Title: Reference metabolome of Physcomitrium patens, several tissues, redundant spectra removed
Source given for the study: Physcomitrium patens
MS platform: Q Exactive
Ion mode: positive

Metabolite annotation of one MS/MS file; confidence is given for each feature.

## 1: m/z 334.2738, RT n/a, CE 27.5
[55.018, 18] = C3H3O+
[67.055, 28] = C5H7+
[71.086, 22] = C5H11+
[72.045, 95] = C3H6NO+
[81.070, 31] = C6H9+
[93.070, 18] = C7H9+
[95.086, 31] = C7H11+
[107.085, 15] = C8H11+
[109.065, 30] = C7H9O+
[114.092, 23] = C6H12NO+
[165.127, 100] = C11H17O+
[236.201, 30] = C15H26NO+
[286.809, 19]
[334.274, 56] = C21H36NO2+ (precursor)
Identity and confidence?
Composition C21H36NO2+; not identified further. Confidence 0.97.

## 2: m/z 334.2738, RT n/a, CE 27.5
[58.019, 12]
[72.045, 93] = C3H6NO+
[95.050, 36] = C6H7O+
[95.086, 34] = C7H11+
[114.092, 21] = C6H12NO+
[165.127, 100] = C11H17O+
[170.204, 18]
[236.201, 30] = C15H26NO+
[249.094, 19]
[249.946, 17]
[334.275, 48] = C21H36NO2+ (precursor)
Identity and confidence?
Best ion formula, uncertain: C21H36NO2+. Confidence 0.75.

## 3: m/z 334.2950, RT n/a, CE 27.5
[56.965, 3]
[57.071, 8] = C4H9+
[70.066, 38] = C4H8N+
[72.081, 4] = C4H10N+
[84.081, 5] = C5H10N+
[86.097, 6] = C5H12N+
[88.076, 11] = C4H10NO+
[102.092, 3] = C5H12NO+
[116.986, 2]
[132.102, 12] = C6H14NO2+
[138.910, 3]
[146.117, 14] = C7H16NO2+
[228.232, 15] = C14H30NO+
[272.259, 41] = C16H34NO2+
[334.295, 100] = C18H40NO4+ (precursor)
What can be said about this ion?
Composition C18H40NO4+; not identified further. Class: Organonitrogen compounds. Confidence 0.97.

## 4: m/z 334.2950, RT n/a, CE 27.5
[56.050, 8] = C3H6N+
[57.071, 7] = C4H9+
[58.066, 17] = C3H8N+
[58.068, 3]
[60.045, 5] = C2H6NO+
[71.086, 4] = C5H11+
[72.081, 6] = C4H10N+
[72.905, 2]
[74.060, 5] = C3H8NO+
[86.060, 7] = C4H8NO+
[88.076, 53] = C4H10NO+
[104.071, 7] = C4H10NO2+
[132.102, 12] = C6H14NO2+
[136.095, 3]
[166.107, 5] = C6H16NO4+
[168.975, 3]
[242.248, 37] = C15H32NO+
[286.273, 14]
[334.295, 100] = C18H40NO4+ (precursor)
Annotation?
Composition C18H40NO4+; not identified further. Class: Organonitrogen compounds. Confidence 0.97.

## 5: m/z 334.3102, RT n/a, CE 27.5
[55.018, 5] = C3H3O+
[55.055, 40] = C4H7+
[67.055, 9] = C5H7+
[69.071, 17] = C5H9+
[70.066, 21] = C4H8N+
[72.081, 100] = C4H10N+
[81.070, 8] = C6H9+
[83.086, 5] = C6H11+
[95.086, 5] = C7H11+
[98.060, 77] = C5H8NO+
[109.102, 8] = C8H13+
[126.092, 7] = C7H12NO+
[140.107, 9] = C8H14NO+
[154.123, 9] = C9H16NO+
[168.139, 7] = C10H18NO+
[264.118, 5]
[334.310, 87] = C22H40NO+ (precursor)
Identity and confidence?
Composition C22H40NO+; not identified further. Confidence 1.00.

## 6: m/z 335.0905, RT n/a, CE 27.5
[56.050, 5] = C3H6N+
[56.966, 2]
[70.066, 3]
[74.007, 10] = C2H4NS+
[76.022, 3]
[83.061, 3]
[84.045, 100] = C4H6NO+
[85.029, 23] = C4H5O2+
[88.040, 4]
[98.985, 4]
[100.022, 4] = C4H6NS+
[114.037, 7] = C5H8NS+
[120.012, 21] = C3H6NO2S+
[121.065, 5] = C8H9O+
[122.027, 9] = C3H8NO2S+
[130.050, 29] = C5H8NO3+
[142.032, 29] = C6H8NOS+
[160.042, 13] = C6H10NO2S+
[186.022, 16] = C7H8NO3S+
[188.038, 15] = C7H10NO3S+
[189.022, 6] = C7H9O4S+
[206.048, 39] = C7H12NO4S+
[232.028, 3]
[249.054, 2]
[272.059, 5] = C11H14NO5S+
[289.085, 3]
[318.064, 5] = C12H16NO7S+
[335.090, 17] = C12H19N2O7S+ (precursor)
What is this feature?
Likely formula C12H18N2O7S ([M+H]+, ion C12H19N2O7S+). Class: Carboxylic acids and derivatives. Confidence 0.81.

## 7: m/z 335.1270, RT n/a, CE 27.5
[51.060, 1]
[51.897, 1]
[56.050, 3]
[57.034, 5] = C3H5O+
[58.996, 2]
[76.022, 9] = C2H6NS+
[84.045, 34] = C4H6NO+
[85.065, 12] = C5H9O+
[86.990, 2]
[104.095, 1]
[105.001, 3]
[117.037, 100] = C5H9OS+
[122.027, 33] = C3H8NO2S+
[130.050, 4] = C5H8NO3+
[142.032, 4]
[160.079, 2]
[188.038, 5] = C7H10NO3S+
[189.058, 6] = C8H13O3S+
[206.085, 23] = C8H16NO3S+
[335.127, 3] = C13H23N2O6S+ (precursor)
Which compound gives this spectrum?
Likely formula C13H22N2O6S ([M+H]+, ion C13H23N2O6S+). Class: Carboxylic acids and derivatives. Confidence 0.99.
Candidates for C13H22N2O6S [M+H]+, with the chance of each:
CCC(=O)CCSCC(NC(=O)CCC(N)C(=O)O)C(=O)O (in silico): 0.24
other: 0.76

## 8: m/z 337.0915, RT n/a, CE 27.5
[58.066, 6]
[60.082, 40]
[69.071, 6] = C5H9+
[70.066, 6]
[84.045, 6]
[85.029, 15] = C4H5O2+
[91.055, 7] = C7H7+
[111.044, 19] = C6H7O2+
[123.044, 38] = C7H7O2+
[131.086, 10] = C10H11+
[133.065, 8] = C9H9O+
[136.076, 14]
[141.070, 5] = C11H9+
[144.057, 9]
[151.039, 13] = C8H7O3+
[159.080, 11] = C11H11O+
[161.060, 49] = C10H9O2+
[162.055, 10]
[165.054, 5] = C9H9O3+
[182.083, 5]
[187.076, 40] = C12H11O2+
[189.055, 13] = C11H9O3+
[191.071, 7] = C11H11O3+
[197.059, 6]
[200.047, 9]
[215.070, 28] = C13H11O3+
[233.081, 100] = C13H13O4+
[279.121, 5]
What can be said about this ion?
Likely formula C16H16O8 ([M+H]+, ion C16H17O8+). Confidence 0.94.

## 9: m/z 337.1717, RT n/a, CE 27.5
[60.056, 25]
[70.066, 100] = C4H8N+
[71.050, 2]
[72.081, 20] = C4H10N+
[84.081, 10] = C5H10N+
[85.029, 3]
[87.080, 3]
[97.029, 3]
[97.076, 6] = C5H9N2+
[100.076, 3]
[112.076, 4] = C6H10NO+
[112.087, 11] = C5H10N3+
[114.092, 7] = C6H12NO+
[114.103, 20] = C5H12N3+
[116.071, 9] = C5H10NO2+
[128.071, 7] = C6H10NO2+
[130.098, 12] = C5H12N3O+
[150.092, 4] = C9H12NO+
[154.086, 3]
[158.092, 7] = C6H12N3O2+
[173.140, 4] = C7H17N4O+
[175.119, 12] = C6H15N4O2+
[198.113, 7] = C10H16NO3+
[216.123, 3]
[242.102, 3]
[257.161, 7] = C11H21N4O3+
[319.161, 4]
[337.172, 69] = C12H25N4O7+ (precursor)
Annotation?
Likely formula C12H24N4O7 ([M+H]+, ion C12H25N4O7+). Confidence 0.97.
Candidates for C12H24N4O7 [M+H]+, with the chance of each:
N2-Fructopyranosylarginine, N=C(N)NCCCC(NCC1(O)OCC(O)C(O)C1O)C(=O)O: 0.22
NC(N)=NCCCC(NCC(=O)C(O)C(O)C(O)CO)C(=O)O: 0.09
NC(N)=NCCCC(NC1C(O)OC(CO)C(O)C1O)C(=O)O: 0.05
other: 0.64

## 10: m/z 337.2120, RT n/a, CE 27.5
[58.066, 6] = C3H8N+
[60.082, 100] = C3H10N+
[69.071, 23] = C5H9+
[91.055, 6] = C7H7+
[95.049, 3]
[95.949, 2]
[111.044, 7] = C6H7O2+
[119.050, 7] = C8H7O+
[123.044, 10] = C7H7O2+
[133.065, 3]
[136.076, 28] = C8H10NO+
[147.045, 4]
[155.911, 2]
[161.060, 9] = C10H9O2+
[162.055, 25] = C9H8NO2+
[165.055, 9] = C9H9O3+
[182.082, 6] = C9H12NO3+
[187.076, 4]
[208.061, 4]
[215.069, 4]
[233.081, 14]
[257.139, 3]
[337.212, 71] = C18H29N2O4+ (precursor)
Which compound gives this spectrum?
Composition C18H29N2O4+; not identified further. Class: Carboxylic acids and derivatives. Confidence 0.99.

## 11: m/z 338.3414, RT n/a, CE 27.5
[55.055, 1]
[57.071, 5] = C4H9+
[70.001, 1]
[70.066, 3] = C4H8N+
[71.086, 2] = C5H11+
[72.081, 37] = C4H10N+
[98.061, 2] = C5H8NO+
[127.139, 1]
[128.107, 2] = C7H14NO+
[210.160, 8]
[280.237, 2]
[338.341, 100] = C22H44NO+ (precursor)
Which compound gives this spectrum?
Likely formula C22H43NO ([M+H]+, ion C22H44NO+). Class: Pyrrolidines. Confidence 0.96.

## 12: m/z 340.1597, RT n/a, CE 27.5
[53.039, 5] = C4H5+
[55.018, 6] = C3H3O+
[57.034, 8] = C3H5O+
[61.029, 4] = C2H5O2+
[69.034, 38] = C4H5O+
[72.081, 4]
[81.034, 28] = C5H5O+
[85.029, 100] = C4H5O2+
[87.008, 26] = C3H3O3+
[97.029, 35] = C5H5O2+
[99.044, 10] = C5H7O2+
[105.019, 66] = C3H5O4+
[109.029, 33] = C6H5O2+
[124.832, 4]
[127.039, 58] = C6H7O3+
[145.049, 21] = C6H9O4+
[159.029, 10] = C6H7O5+
[231.050, 17]
Annotation?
Likely formula C13H22O9 ([M+NH4]+, ion C13H26NO9+). Confidence 0.99.
Candidates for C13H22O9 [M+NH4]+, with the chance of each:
CCCCOC1OC(COC(=O)CC(=O)O)C(O)C(O)C1O (in silico): 0.11
CC(C)COC1OC(COC(=O)CC(=O)O)C(O)C(O)C1O (in silico): 0.03
other: 0.86
